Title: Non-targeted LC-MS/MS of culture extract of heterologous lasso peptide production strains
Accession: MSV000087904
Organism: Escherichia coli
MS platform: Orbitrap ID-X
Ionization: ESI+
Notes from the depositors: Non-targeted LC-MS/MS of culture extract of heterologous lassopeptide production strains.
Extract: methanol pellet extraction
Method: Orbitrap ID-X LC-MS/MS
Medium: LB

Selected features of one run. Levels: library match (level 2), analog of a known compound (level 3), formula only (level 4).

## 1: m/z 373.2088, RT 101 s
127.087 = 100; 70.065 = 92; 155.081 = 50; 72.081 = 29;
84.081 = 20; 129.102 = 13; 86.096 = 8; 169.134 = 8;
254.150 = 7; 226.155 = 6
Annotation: C16H29N4O6+; most likely C16H28N4O6 as [M+H]+. No structure assigned.
Peak formulas, by exact mass: 70.065 C4H8N+; 72.081 C4H10N+; 84.081 C5H10N+; 86.096 C5H12N+; 127.087 C6H11N2O+; 129.102 C6H13N2O+; 155.081 C7H11N2O2+; 169.134 C9H17N2O+; 226.155 C11H20N3O2+; 254.150 C12H20N3O3+

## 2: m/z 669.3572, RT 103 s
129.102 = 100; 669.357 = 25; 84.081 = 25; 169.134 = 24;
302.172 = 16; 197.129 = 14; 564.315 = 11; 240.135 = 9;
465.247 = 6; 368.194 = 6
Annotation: C29H49N8O10+; most likely C29H48N8O10 as [M+H]+. No structure assigned.
Peak formulas, by exact mass: 84.081 C5H10N+; 129.102 C6H13N2O+; 169.134 C9H17N2O+; 197.129 C10H17N2O2+; 240.135 C11H18N3O3+; 669.357 C29H49N8O10+ precursor
Chance of each structure for C29H48N8O10 [M+H]+: CC(C)C(NC(=O)C1CCCN1C(=O)C(CCCCN)NC(=O)C(CCC(N)=O)NC(=O)C1CCC(=O)N1)C(=O)NC(CO)C(=O)O (in silico) (16%); not listed (84%)

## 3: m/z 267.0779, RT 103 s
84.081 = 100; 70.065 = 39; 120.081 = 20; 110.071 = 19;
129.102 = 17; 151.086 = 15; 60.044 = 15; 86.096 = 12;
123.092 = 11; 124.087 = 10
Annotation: C10H16N2NaO3S+; most likely C10H16N2O3S as [M+Na]+. No structure assigned. Class: Carboxylic acids and derivatives. Another ion of the same compound would help confirm this.
Peak formulas, by exact mass: 60.044 C2H6NO+; 70.065 C4H8N+; 84.081 C5H10N+; 86.096 C5H12N+; 120.081 C8H10N+; 123.092 C7H11N2+; 129.102 C6H13N2O+; 151.086 C8H11N2O+

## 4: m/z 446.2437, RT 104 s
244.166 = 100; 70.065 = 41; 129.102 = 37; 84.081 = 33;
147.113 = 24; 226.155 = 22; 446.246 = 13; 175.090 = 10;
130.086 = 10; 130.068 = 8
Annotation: C19H36N5O5S+; most likely C19H35N5O5S as [M+H]+. No structure assigned. Class: Polypeptides.
Peak formulas, by exact mass: 70.065 C4H8N+; 84.081 C5H10N+; 129.102 C6H13N2O+; 130.068 C6H12NS+; 130.086 C6H12NO2+; 147.113 C6H15N2O2+; 175.090 C7H15N2OS+; 226.155 C11H20N3O2+; 244.166 C11H22N3O3+; 446.246 C19H36N5O5S+ precursor
Chance of each structure for C19H35N5O5S [M+H]+: CSCCC(N)C(=O)NC(C)C(=O)N1CCCC1C(=O)NC(CCCCN)C(=O)O (in silico) (23%); not listed (77%)

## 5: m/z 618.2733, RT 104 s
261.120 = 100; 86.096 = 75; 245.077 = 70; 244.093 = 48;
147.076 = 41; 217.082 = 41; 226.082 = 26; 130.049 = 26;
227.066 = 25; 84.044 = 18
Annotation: C24H40N7O12+; most likely C24H39N7O12 as [M+H]+. No structure assigned. Class: Polypeptides.
Peak formulas, by exact mass: 84.044 C4H6NO+; 86.096 C5H12N+; 130.049 C5H8NO3+; 147.076 C5H11N2O3+; 217.082 C8H13N2O5+; 227.066 C9H11N2O5+; 261.120 C9H17N4O5+

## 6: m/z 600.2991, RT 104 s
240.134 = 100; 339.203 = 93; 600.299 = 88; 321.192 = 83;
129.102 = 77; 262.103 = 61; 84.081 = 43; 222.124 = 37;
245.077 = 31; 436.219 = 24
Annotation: C25H42N7O10+; most likely C25H41N7O10 as [M+H]+. No structure assigned. Class: Peptidomimetics.
Peak formulas, by exact mass: 84.081 C5H10N+; 129.102 C6H13N2O+; 222.124 C11H16N3O2+; 240.134 C11H18N3O3+; 321.192 C16H25N4O3+; 339.203 C16H27N4O4+; 600.299 C25H42N7O10+ precursor
Chance of each structure for C25H41N7O10 [M+H]+: CC(C)C(NC(=O)C(CCCCN)NC(=O)C1CCC(=O)N1)C(=O)NC(CC(N)=O)C(=O)NC(CCC(=O)O)C(=O)O (in silico) (13%); not listed (87%)

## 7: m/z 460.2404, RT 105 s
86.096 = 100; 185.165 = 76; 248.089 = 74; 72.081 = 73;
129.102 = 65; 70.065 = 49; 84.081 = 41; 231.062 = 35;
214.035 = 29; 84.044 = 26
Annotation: C19H34N5O8+; most likely C19H33N5O8 as [M+H]+. No structure assigned. Class: Polypeptides.
Peak formulas, by exact mass: 70.065 C4H8N+; 72.081 C4H10N+; 84.044 C4H6NO+; 84.081 C5H10N+; 86.096 C5H12N+; 129.102 C6H13N2O+; 185.165 C10H21N2O+; 231.062 C8H11N2O6+

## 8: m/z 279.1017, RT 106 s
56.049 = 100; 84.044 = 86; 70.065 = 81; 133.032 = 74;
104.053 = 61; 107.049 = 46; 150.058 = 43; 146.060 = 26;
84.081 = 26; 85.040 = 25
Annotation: Formula C10H18N2O5S, ion [M+H]+. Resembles gamma-Glutamylmethionine (CSCCC(N=C(O)CCC(N)C(=O)O)C(=O)O) but not peak for peak; possibly an isomer.
Peak formulas, by exact mass: 56.049 C3H6N+; 84.044 C4H6NO+; 104.053 C4H10NS+; 133.032 C5H9O2S+; 150.058 C5H12NO2S+

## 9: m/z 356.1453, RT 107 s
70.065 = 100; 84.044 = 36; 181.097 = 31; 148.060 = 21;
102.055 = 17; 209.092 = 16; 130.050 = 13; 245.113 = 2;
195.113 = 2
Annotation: C15H22N3O7+; most likely C15H21N3O7 as [M+H]+. No structure assigned. Class: Polypeptides.
Peak formulas, by exact mass: 70.065 C4H8N+; 84.044 C4H6NO+; 102.055 C4H8NO2+; 130.050 C5H8NO3+; 148.060 C5H10NO4+; 181.097 C9H13N2O2+; 209.092 C10H13N2O3+
Chance of each structure: O=C(O)CCC(NC(=O)C1CCCN1C(=O)C1CCC(=O)N1)C(=O)O as [M+H]+ (in silico) (18%); Glu-Pro-Glu, NC(CCC(=O)O)C(=O)N1CCCC1C(=O)NC(CCC(=O)O)C(=O)O as [M+H-H2O]+ (4%); not listed (78%)

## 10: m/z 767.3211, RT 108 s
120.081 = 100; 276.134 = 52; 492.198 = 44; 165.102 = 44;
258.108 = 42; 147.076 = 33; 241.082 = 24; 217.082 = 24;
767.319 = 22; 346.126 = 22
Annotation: C32H47N8O14+; most likely C32H46N8O14 as [M+H]+. No structure assigned. Class: Polypeptides.
Peak formulas, by exact mass: 120.081 C8H10N+; 147.076 C5H11N2O3+; 165.102 C9H13N2O+; 217.082 C8H13N2O5+; 241.082 C10H13N2O5+; 258.108 C10H16N3O5+; 276.134 C14H18N3O3+; 346.126 C14H16N7O4+; 492.198 C23H30N3O9+; 767.319 C32H47N8O14+ precursor
Chance of each structure for C32H46N8O14 [M+H]+: NC(=O)CCC(NC(=O)C(CCC(=O)O)NC(=O)C(CCC(=O)O)NC(=O)C(CO)NC(=O)C(CCC(N)=O)NC(=O)C(N)Cc1ccccc1)C(=O)O (48%); not listed (52%)

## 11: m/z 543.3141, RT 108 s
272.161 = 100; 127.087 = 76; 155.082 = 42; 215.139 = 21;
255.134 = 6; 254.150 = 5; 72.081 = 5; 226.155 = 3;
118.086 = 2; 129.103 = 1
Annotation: The ion is C24H43N6O8+. Class: Polypeptides.
Peak formulas, by exact mass: 72.081 C4H10N+; 127.087 C6H11N2O+; 155.082 C7H11N2O2+; 215.139 C10H19N2O3+; 254.150 C12H20N3O3+; 272.161 C12H22N3O4+

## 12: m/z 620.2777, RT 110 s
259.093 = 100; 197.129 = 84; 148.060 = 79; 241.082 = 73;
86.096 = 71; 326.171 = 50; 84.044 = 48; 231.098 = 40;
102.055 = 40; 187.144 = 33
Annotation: C25H42N5O13+; most likely C25H41N5O13 as [M+H]+. No structure assigned. Class: Polypeptides.
Peak formulas, by exact mass: 84.044 C4H6NO+; 86.096 C5H12N+; 102.055 C4H8NO2+; 148.060 C5H10NO4+; 187.144 C9H19N2O2+; 197.129 C10H17N2O2+; 231.098 C9H15N2O5+; 241.082 C10H13N2O5+; 259.093 C10H15N2O6+; 326.171 C15H24N3O5+
Chance of each structure for C25H41N5O13 [M+H]+: CC(C)CC(N)C(=O)NC(C(=O)NC(CCC(=O)O)C(=O)NC(CCC(=O)O)C(=O)NC(CCC(=O)O)C(=O)O)C(C)O (in silico) (9%); CCC(C)C(N)C(=O)NC(C(=O)NC(CCC(=O)O)C(=O)NC(CCC(=O)O)C(=O)NC(CCC(=O)O)C(=O)O)C(C)O (in silico) (4%); not listed (87%)
